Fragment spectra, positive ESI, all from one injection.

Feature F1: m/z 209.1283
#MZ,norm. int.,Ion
55.055,2,
70.065,2,
72.081,2,C4H10N+
84.081,5,C5H10N+
84.960,5,
86.097,2,C5H12N+
87.044,6,C4H7O2+
95.086,2,C7H11+
96.044,2,
101.060,2,C5H9O2+
102.970,2,
107.049,5,C7H7O+
109.076,11,C6H9N2+
110.060,4,C6H8NO+ (loss of C5H9NO)
120.081,9,C8H10N+ (loss of C3H7NO2)
123.055,5,C6H7N2O+ (loss of C5H10O)
123.080,2,C8H11O+ (loss of C3H6N2O)
126.103,2,
133.065,2,C9H9O+ (loss of C2H8N2O)
136.076,5,C8H10NO+ (loss of C3H7NO)
136.112,2,
143.997,2,
148.112,6,C10H14N+ (loss of CH3NO2)
149.060,5,C9H9O2+ (loss of C2H8N2)
156.077,2,
163.123,4,C10H15N2+ (loss of CH2O2)
164.070,4,C9H10NO2+ (loss of C2H7N)
164.107,25,C10H14NO+ (loss of CH3NO)
181.134,7,C10H17N2O+ (loss of CO)
184.970,2,
191.083,2,
191.118,35,C11H15N2O+ (loss of H2O)
192.102,45,C11H14NO2+ (loss of NH3)
193.106,2,
203.938,2,
209.128,100,C11H17N2O2+ (precursor)
Annotation: Ion formula C11H17N2O2+; adduct and structure open. Confidence 0.99. tR 51 s.

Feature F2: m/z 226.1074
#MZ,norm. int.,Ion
69.070,2,
70.065,13,C4H8N+
72.081,3,
84.081,4,C5H10N+
86.096,61,C5H12N+
116.071,100,C5H10NO2+
129.102,2,
136.076,22,C8H10NO+ (loss of C3H6O3)
155.070,3,
163.941,3,
164.070,11,C9H10NO2+ (loss of C2H6O2)
168.066,7,C8H10NO3+ (loss of C3H6O)
169.086,3,
181.951,3,
182.081,15,C9H12NO3+ (loss of C2H4O)
182.131,3,
210.076,3,
210.111,4,
Annotation: Ion formula C11H16NO4+; adduct and structure open. Likely class: Carboxylic acids and derivatives. Confidence 1.00. tR 52 s.

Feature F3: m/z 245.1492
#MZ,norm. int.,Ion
55.055,4,C4H7+
69.070,6,C5H9+
70.065,40,C4H8N+
72.045,14,C3H6NO+
72.081,31,C4H10N+
82.065,4,C5H8N+
84.081,29,C5H10N+
86.060,6,C4H8NO+
86.096,100,C5H12N+
100.076,12,C5H10NO+
112.076,14,C6H10NO+
120.081,20,C8H10N+
121.065,4,C8H9O+
126.091,5,C7H12NO+
128.107,84,C7H14NO+
129.102,16,C6H13N2O+
132.102,5,C6H14NO2+
145.134,12,C7H17N2O+
152.107,5,C9H14NO+ (loss of C2H7NO3)
154.074,4,
154.085,8,
168.102,19,C9H14NO2+ (loss of C2H7NO2)
182.064,38,
182.080,6,
182.118,5,C10H16NO2+ (loss of CH5NO2)
185.128,45,C9H17N2O2+ (loss of C2H4O2)
192.103,5,C11H14NO2+ (loss of 2 H2O + NH3)
200.074,5,
200.129,11,C10H18NO3+ (loss of CH3NO)
208.097,6,
210.059,17,
227.107,5,
227.139,81,C11H19N2O3+ (loss of H2O)
228.069,55,
228.121,4,
245.150,15,C11H21N2O4+ (precursor)
Annotation: Ion C11H21N2O4+, likely [M+H]+ of C11H20N2O4; structure open. Likely class: Fatty Acyls. Confidence 0.91. tR 52 s.
Candidates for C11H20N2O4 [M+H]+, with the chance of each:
CC(=O)NCCCCCNC(=O)CCC(=O)O (in silico): 22%
not listed: 78%

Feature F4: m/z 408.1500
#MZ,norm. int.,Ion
60.045,8,C2H6NO+
70.065,5,C4H8N+
84.081,7,C5H10N+
106.065,5,C7H8N+
107.049,2,
116.070,2,
122.060,5,C7H8NO+
132.045,4,
134.060,11,C8H8NO+
136.039,6,C7H6NO2+
138.055,2,
140.069,2,
150.055,17,C8H8NO2+
151.039,37,C8H7O3+
152.070,4,
160.039,6,C9H6NO2+
178.050,30,C9H8NO3+
179.034,100,C9H7O4+
180.037,5,
182.045,15,C8H8NO4+
192.065,4,C10H10NO3+
196.060,20,C9H10NO4+
197.045,2,
220.061,10,C11H10NO4+
238.071,18,
280.081,4,
298.090,5,
316.104,4,
340.104,3,
358.114,20,C15H20NO9+ (loss of CH6O2)
Annotation: Ion formula C16H26NO11+; adduct and structure open. Likely class: Organooxygen compounds. Confidence 0.99. tR 53 s.

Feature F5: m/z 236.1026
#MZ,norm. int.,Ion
55.054,3,C4H7+
84.081,3,C5H10N+
87.044,4,C4H7O2+
101.060,7,C5H9O2+
120.081,8,C8H10N+
137.107,10,C8H13N2+ (loss of C3HNO3)
142.049,2,
150.066,8,C7H8N3O+ (loss of C4H6O2)
162.066,1,
166.086,10,C9H12NO2+ (loss of C2H2N2O)
190.098,2,
200.082,3,
213.923,3,
218.092,70,C11H12N3O2+ (loss of H2O)
219.095,5,
236.103,100,C11H14N3O3+ (precursor)
Annotation: Ion C11H14N3O3+, likely [M+H]+ of C11H13N3O3; structure open. Confidence 0.84. tR 54 s.
Candidates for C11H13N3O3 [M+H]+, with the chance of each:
4-[(2-oxo-1,3-dihydrobenzimidazol-5-yl)amino]butanoic acid, O=C(O)CCCNc1ccc2[nH]c(=O)[nH]c2c1: 37%
not listed: 63%

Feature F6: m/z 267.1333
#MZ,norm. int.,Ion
55.055,14,
56.050,9,C3H6N+
58.065,3,C3H8N+
70.065,6,C4H8N+
72.081,7,C4H10N+
74.060,98,C3H8NO+
83.049,5,
84.081,11,C5H10N+
86.096,2,C5H12N+
101.060,19,
120.081,40,C8H10N+
125.071,5,
129.102,5,C6H13N2O+
136.076,3,C8H10NO+
149.060,5,C9H9O2+
166.086,62,C9H12NO2+
167.081,62,
167.115,13,
180.102,3,
209.129,3,
221.129,12,C12H17N2O2+ (loss of CH2O2)
249.087,2,
249.123,8,C13H17N2O3+ (loss of H2O)
267.134,100,C13H19N2O4+ (precursor)
Annotation: Formula C13H18N2O4, ion [M+H]+. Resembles H-Thr-Phe-OH (CC(O)C(N)C(=O)NC(Cc1ccccc1)C(=O)O) but not peak for peak; possibly an isomer. tR 54 s.

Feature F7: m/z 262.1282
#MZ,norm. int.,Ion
55.055,3,
57.070,3,
70.065,3,
72.081,9,C4H10N+
82.065,2,
83.049,2,
84.044,3,
84.081,14,C5H10N+
86.096,39,C5H12N+
87.100,3,
89.107,6,
99.044,2,
100.076,100,C5H10NO+
101.059,7,C5H9O2+
109.028,81,C6H5O2+
118.086,7,C5H12NO2+
121.065,2,
126.055,6,C6H8NO2+
127.039,3,
130.050,4,
132.102,12,C6H14NO2+
149.024,3,
158.045,17,C6H8NO4+
163.087,3,
170.028,3,
180.102,7,C10H14NO2+ (loss of CH6O4)
198.113,2,
202.108,2,
202.142,3,
208.097,78,C11H14NO3+ (loss of 3 H2O)
209.100,3,
216.033,57,
216.124,2,
226.108,20,C11H16NO4+ (loss of 2 H2O)
244.118,12,C11H18NO5+ (loss of H2O)
262.126,17,C11H20NO6+ (precursor)
Annotation: Ion C11H20NO6+, likely [M+H]+ of C11H19NO6; structure open. Confidence 0.94. tR 55 s.
Candidates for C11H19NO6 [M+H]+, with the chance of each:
CC(O)(CC(=O)O)CC(=O)NCCCCC(=O)O (in silico): 14%
not listed: 86%

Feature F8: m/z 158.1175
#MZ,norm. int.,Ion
55.935,8,
72.081,2,
82.065,3,
97.008,8,
106.992,8,
112.112,15,C7H14N+ (loss of CH2O2)
125.002,21,
125.961,3,
128.951,9,
135.945,4,
140.107,100,C8H14NO+ (loss of H2O)
141.110,6,
146.961,7,
153.956,4,
158.118,37,C8H16NO2+ (precursor)
Annotation: Ion formula C8H16NO2+; adduct and structure open. Confidence 1.00. tR 55 s.

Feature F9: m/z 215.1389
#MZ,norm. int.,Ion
56.050,15,C3H6N+
57.070,11,C4H9+
58.066,12,C3H8N+
69.070,12,C5H9+
70.066,14,C4H8N+
72.081,19,C4H10N+
74.060,7,C3H8NO+
84.081,22,C5H10N+
85.040,13,C3H5N2O+
86.096,53,C5H12N+
88.039,11,C3H6NO2+
95.085,7,C7H11+
99.044,30,C5H7O2+
100.076,50,C5H10NO+
101.071,24,C4H9N2O+
113.059,26,C6H9O2+
113.071,23,C5H9N2O+
129.102,13,C6H13N2O+ (loss of C4H6O2)
136.076,12,C8H10NO+ (loss of C2H9NO2)
141.066,41,C6H9N2O2+ (loss of C4H10O)
141.102,43,C7H13N2O+ (loss of C3H6O2)
141.139,15,C8H17N2+ (loss of C2H2O3)
152.107,27,C9H14NO+ (loss of CH5NO2)
155.070,12,C8H11O3+ (loss of C2H8N2)
156.102,36,C8H14NO2+ (loss of C2H5NO)
169.133,100,C9H17N2O+ (loss of CH2O2)
174.113,13,C8H16NO3+ (loss of C2H3N)
180.102,18,C10H14NO2+ (loss of H2O + NH3)
180.139,24,
183.089,19,C9H13NO3+•
187.144,13,C9H19N2O2+ (loss of CO)
196.097,22,
197.128,56,C10H17N2O2+ (loss of H2O)
198.076,19,
198.113,15,C10H16NO3+ (loss of NH3)
215.140,36,C10H19N2O3+ (precursor)
Annotation: Ion C10H19N2O3+, likely [M+H]+ of C10H18N2O3; structure open. Confidence 0.95. tR 56 s.
Candidates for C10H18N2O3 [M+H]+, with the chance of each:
CC(C)CC1NC(=O)C(C(C)O)NC1=O: 20%
3-butan-2-yl-6-(1-hydroxyethyl)piperazine-2,5-dione, CCC(C)C1NC(=O)C(C(C)O)NC1=O (in silico): 7%
Dethiobiotin, CC1NC(=O)NC1CCCCCC(=O)O: 5%
not listed: 68%

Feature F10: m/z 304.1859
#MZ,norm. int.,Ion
58.066,4,C3H8N+
70.065,4,C4H8N+
72.081,10,C4H10N+
74.060,38,C3H8NO+
83.061,9,C4H7N2+
84.045,4,C4H6NO+
84.081,22,C5H10N+
86.097,52,C5H12N+
87.100,3,
99.044,4,C5H7O2+
100.076,58,C5H10NO+
101.060,4,C5H9O2+
101.071,12,C4H9N2O+
110.060,13,C6H8NO+
116.071,4,
120.081,3,
127.087,16,C6H11N2O+
129.103,9,C6H13N2O+
130.086,5,C6H12NO2+
132.102,27,C6H14NO2+
145.097,100,C6H13N2O2+
146.081,19,C6H12NO3+
146.101,3,
155.081,3,
173.092,72,C7H13N2O3+
174.096,3,
187.087,8,C11H11N2O+
187.144,21,C9H19N2O2+
203.140,3,
206.084,3,
215.140,10,C10H19N2O3+ (loss of C3H7NO2)
233.150,11,C10H21N2O4+ (loss of C3H5NO)
243.134,3,
253.881,3,
259.165,3,
286.177,3,
Annotation: Ion C13H26N3O5+, likely [M+H]+ of C13H25N3O5; structure open. Likely class: Polypeptides. Confidence 0.98. tR 57 s.
Candidates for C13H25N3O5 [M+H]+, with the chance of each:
Ala-Thr-Leu, CC(C)CC(NC(=O)C(NC(=O)C(C)N)C(C)O)C(=O)O: 11%
Thr-Ala-Leu, CC(C)CC(NC(=O)C(C)NC(=O)C(N)C(C)O)C(=O)O: 6%
Ala-Thr-Ile, CCC(C)C(NC(=O)C(NC(=O)C(C)N)C(C)O)C(=O)O: 4%
not listed: 79%

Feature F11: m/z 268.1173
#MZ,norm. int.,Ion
55.055,15,C4H7+
70.066,7,C4H8N+
74.060,22,C3H8NO+
80.050,5,C5H6N+
83.049,9,C5H7O+
84.081,8,C5H10N+
101.060,25,C5H9O2+
118.086,5,C5H12NO2+
120.081,11,C8H10N+
122.060,6,C7H8NO+
125.071,8,
134.096,19,C9H12N+
146.096,5,C10H12N+
152.070,14,C8H10NO2+
158.097,9,C11H12N+
162.091,15,C10H12NO+
164.107,9,C10H14NO+
166.086,11,C9H12NO2+
167.081,43,
168.085,7,
176.107,100,C11H14NO+ (loss of C2H4O4)
177.110,6,
180.102,21,C10H14NO2+ (loss of C3H4O3)
192.102,46,C11H14NO2+ (loss of C2H4O3)
194.118,7,C11H16NO2+ (loss of C2H2O3)
204.102,87,C12H14NO2+ (loss of CH2O2 + H2O)
205.105,6,
209.129,41,
210.113,11,C11H16NO3+ (loss of C2H2O2)
222.113,48,C12H16NO3+ (loss of CH2O2)
226.155,12,
232.097,3,
240.124,14,C12H18NO4+ (loss of CO)
250.106,9,C13H16NO4+ (loss of H2O)
251.103,3,
268.115,5,C13H18NO5+ (precursor)
Annotation: Ion formula C13H18NO5+; adduct and structure open. Confidence 0.99. tR 58 s.

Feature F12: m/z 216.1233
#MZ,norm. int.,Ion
74.060,6,C3H8NO+
84.081,3,
86.097,9,C5H12N+
99.044,5,C5H7O2+
100.076,10,C5H10NO+
101.060,7,C5H9O2+
113.060,6,C6H9O2+
138.091,3,
152.107,4,C9H14NO+ (loss of CH2O2 + H2O)
156.102,100,C8H14NO2+ (loss of C2H4O2)
157.106,3,
169.134,2,
174.113,41,C8H16NO3+ (loss of C2H2O)
180.102,4,
182.081,2,
183.089,7,
198.076,4,
216.123,11,C10H18NO4+ (precursor)
Annotation: Ion formula C10H18NO4+; adduct and structure open. Confidence 1.00. tR 59 s.

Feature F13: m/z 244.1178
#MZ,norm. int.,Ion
55.055,3,
69.070,3,
70.065,14,C4H8N+
72.081,13,C4H10N+
81.034,4,
84.081,19,C5H10N+
85.065,3,
86.097,27,C5H12N+
100.076,12,C5H10NO+
101.060,3,
110.060,3,
112.076,4,C6H10NO+
114.066,7,
120.081,8,C8H10N+
121.065,8,C8H9O+
124.075,3,
129.102,12,
130.086,3,
138.092,27,C8H12NO+
147.113,4,
152.107,10,C9H14NO+ (loss of C2H4O4)
156.102,7,C8H14NO2+ (loss of C3H4O3)
170.027,4,
180.101,14,C10H14NO2+ (loss of CH2O2 + H2O)
184.097,3,
193.138,3,
198.022,9,
198.076,4,
198.112,100,C10H16NO3+ (loss of CH2O2)
199.109,3,
202.108,8,C9H16NO4+ (loss of C2H2O)
208.097,3,
216.032,4,
226.108,41,C11H16NO4+ (loss of H2O)
227.139,3,
244.118,27,C11H18NO5+ (precursor)
Annotation: Ion C11H18NO5+, likely [M+H]+ of C11H17NO5; structure open. Likely class: Carboxylic acids and derivatives. Confidence 0.91. tR 62 s.
Candidates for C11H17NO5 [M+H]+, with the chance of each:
CC(C)C(NC(=O)CC=CCC(=O)O)C(=O)O (in silico): 11%
not listed: 89%

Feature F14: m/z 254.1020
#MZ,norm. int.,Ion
55.055,13,C4H7+
59.050,3,
70.065,2,
83.049,7,C5H7O+
84.081,4,C5H10N+
100.076,4,C5H10NO+
101.060,26,C5H9O2+
112.039,8,C5H6NO2+
120.081,2,
136.076,8,C8H10NO+
140.034,87,C6H6NO3+
154.050,100,C7H8NO3+
155.053,4,
194.081,2,
213.923,3,
235.144,7,
254.102,14,C12H16NO5+ (precursor)
Annotation: Ion formula C12H16NO5+; adduct and structure open. Likely class: Pyridines and derivatives. Confidence 0.99. tR 62 s.

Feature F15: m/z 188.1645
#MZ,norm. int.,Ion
55.055,8,C4H7+
55.935,1,
56.050,4,C3H6N+
56.935,1,
56.965,2,
57.034,1,
59.050,1,
70.065,1,
71.086,7,C5H11+
71.923,1,
72.081,5,C4H10N+
81.070,1,
83.049,5,C5H7O+
84.081,4,C5H10N+
86.097,11,C5H12N+
88.021,1,
88.112,11,C5H14N+
97.065,1,
100.076,25,C5H10NO+ (loss of C5H12O)
101.060,35,C5H9O2+ (loss of C5H13N)
114.971,2,
118.086,4,C5H12NO2+ (loss of C5H10)
137.987,5,
142.159,26,C9H20N+ (loss of CH2O2)
143.163,1,
146.060,4,
157.087,7,
165.981,7,
166.092,4,
170.154,2,C10H20NO+ (loss of H2O)
188.164,100,C10H22NO2+ (precursor)
Annotation: Ion C10H22NO2+, likely [M+H]+ of C10H21NO2; structure open. Confidence 0.92. tR 63 s.
Candidates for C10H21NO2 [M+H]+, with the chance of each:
5-(pentan-2-ylamino)pentanoic acid, CCCC(C)NCCCCC(=O)O: 5%
3-methyl-2-(pentan-2-ylamino)butanoic acid, CCCC(C)NC(C(=O)O)C(C)C: 5%
not listed: 90%

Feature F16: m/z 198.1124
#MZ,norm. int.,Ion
55.055,4,C4H7+
70.065,3,C4H8N+
74.097,5,C4H12N+
82.065,3,C5H8N+
83.049,1,C5H7O+
84.081,5,C5H10N+
93.070,1,C7H9+
98.060,15,C5H8NO+
99.044,1,C5H7O2+ (loss of C5H9NO)
100.075,3,C5H10NO+ (loss of C5H6O2)
101.060,6,C5H9O2+ (loss of C5H7NO)
106.992,4,
110.059,3,C6H8NO+ (loss of C4H8O2)
111.044,1,C6H7O2+ (loss of C4H9NO)
112.076,1,C6H10NO+ (loss of C4H6O2)
124.075,1,C7H10NO+ (loss of C3H6O2)
125.003,14,
134.096,4,C9H12N+ (loss of CH2O2 + H2O)
136.075,4,C8H10NO+ (loss of C2H6O2)
136.113,2,C9H14N+ (loss of CH2O3)
138.055,2,C7H8NO2+ (loss of C3H8O)
138.091,1,C8H12NO+ (loss of C2H4O2)
152.070,3,C8H10NO2+ (loss of C2H6O)
152.107,11,C9H14NO+ (loss of CH2O2)
152.118,2,
153.102,1,
153.138,2,
154.122,1,C9H16NO+ (loss of CO2)
156.101,1,C8H14NO2+ (loss of C2H2O)
158.003,6,
174.985,14,
176.014,4,
180.065,1,
180.100,10,
180.113,6,
198.112,100,C10H16NO3+ (precursor)
Annotation: Ion formula C10H16NO3+; adduct and structure open. Confidence 0.98. tR 64 s.

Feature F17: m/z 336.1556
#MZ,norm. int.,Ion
55.055,3,
70.065,14,C4H8N+
72.081,8,C4H10N+
84.081,15,C5H10N+
86.060,3,
86.097,7,C5H12N+
101.060,3,
103.012,2,
116.071,5,C5H10NO2+
120.081,4,C8H10N+
130.087,9,C6H12NO2+
156.078,3,
158.057,2,
172.075,2,
180.101,3,
181.106,3,
188.071,2,
230.131,4,
240.114,3,
246.124,24,C13H16N3O2+ (loss of C3H6O3)
254.127,3,
258.124,47,C14H16N3O2+ (loss of C2H6O3)
272.139,5,C15H18N3O2+ (loss of CH2O2 + H2O)
276.134,100,C14H18N3O3+ (loss of C2H4O2)
277.136,10,
277.167,2,
282.124,4,C16H16N3O2+ (loss of 3 H2O)
300.133,24,C16H18N3O3+ (loss of 2 H2O)
301.140,2,
306.144,5,C15H20N3O4+ (loss of CH2O)
318.145,32,C16H20N3O4+ (loss of H2O)
319.148,3,
336.155,33,C16H22N3O5+ (precursor)
Annotation: Ion C16H22N3O5+, likely [M+H]+ of C16H21N3O5; structure open. Confidence 0.92. tR 64 s.

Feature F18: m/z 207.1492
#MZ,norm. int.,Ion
50.077,2,
55.055,3,
56.050,2,
67.054,4,
68.050,2,
69.033,2,
72.081,37,C4H10N+
73.064,2,
84.081,4,
84.960,61,
87.044,4,
91.054,13,C7H7+
101.060,5,
102.970,15,
108.081,4,
120.080,13,C8H10N+ (loss of C4H9NO)
120.980,4,
125.986,11,
136.075,5,C8H10NO+ (loss of C4H9N)
143.997,30,
147.080,13,C10H11O+ (loss of C2H8N2)
148.040,3,
149.060,18,
149.107,84,C9H13N2+ (loss of C3H6O)
155.977,3,
160.030,2,
161.071,3,
161.097,3,
162.055,20,
174.985,11,
184.969,47,
189.090,4,
190.123,100,C12H16NO+ (loss of NH3)
193.053,3,
207.149,32,C12H19N2O+ (precursor)
Annotation: Ion C12H19N2O+, likely [M+H]+ of C12H18N2O; structure open. Likely class: Benzene and substituted derivatives. Confidence 0.94. tR 64 s.
Candidates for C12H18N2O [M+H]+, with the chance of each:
N-(4-aminobutyl)-2-phenylacetamide, NCCCCNC(=O)Cc1ccccc1 (in silico): 22%
not listed: 78%

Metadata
Sample origin: Homo sapiens
Mass spectrometer: Q Exactive
Study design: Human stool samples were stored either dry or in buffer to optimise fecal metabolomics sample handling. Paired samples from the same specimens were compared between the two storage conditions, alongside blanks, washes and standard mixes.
This injection: method: C18 RP UHPLC positive, Q Exactive; material: stool; treatment: stored dry (no buffer)
Title: Neurogerm Core buffer-stored samples.
Tags: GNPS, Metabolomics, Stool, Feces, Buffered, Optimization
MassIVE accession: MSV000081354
